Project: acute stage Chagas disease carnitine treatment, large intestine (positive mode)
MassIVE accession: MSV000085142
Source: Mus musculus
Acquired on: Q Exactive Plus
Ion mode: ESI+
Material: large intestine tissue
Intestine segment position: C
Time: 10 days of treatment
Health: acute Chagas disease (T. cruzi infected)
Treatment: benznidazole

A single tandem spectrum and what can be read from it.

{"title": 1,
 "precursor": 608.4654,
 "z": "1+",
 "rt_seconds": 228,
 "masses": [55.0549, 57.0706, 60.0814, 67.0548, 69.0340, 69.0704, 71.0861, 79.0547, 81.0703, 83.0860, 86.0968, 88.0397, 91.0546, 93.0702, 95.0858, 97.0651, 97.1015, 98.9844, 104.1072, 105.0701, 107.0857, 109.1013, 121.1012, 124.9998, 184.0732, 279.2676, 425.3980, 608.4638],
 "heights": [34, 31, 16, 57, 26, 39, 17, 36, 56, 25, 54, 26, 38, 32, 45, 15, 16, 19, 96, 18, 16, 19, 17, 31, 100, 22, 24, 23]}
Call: lysophosphatidylcholine; LPC 24:0; C32H66NO7P; [M+H]+. The spectrum gives chain length, not branching or attachment site.
Peak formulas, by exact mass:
55.0549 C4H7+
57.0706 C4H9+
60.0814 C3H10N+
67.0548 C5H7+
69.0340 C4H5O+
69.0704 C5H9+
71.0861 C5H11+
79.0547 C6H7+
81.0703 C6H9+
83.0860 C6H11+
86.0968 C5H12N+
88.0397 C3H6NO2+
91.0546 C7H7+
93.0702 C7H9+
95.0858 C7H11+
97.0651 C6H9O+
97.1015 C7H13+
98.9844 H4O4P+
104.1072 C5H14NO+
105.0701 C8H9+
107.0857 C8H11+
109.1013 C8H13+
121.1012 C9H13+
124.9998 C2H6O4P+
184.0732 C5H15NO4P+
279.2676 C19H35O+
425.3980 C27H53O3+
608.4638 C32H67NO7P+ (precursor)
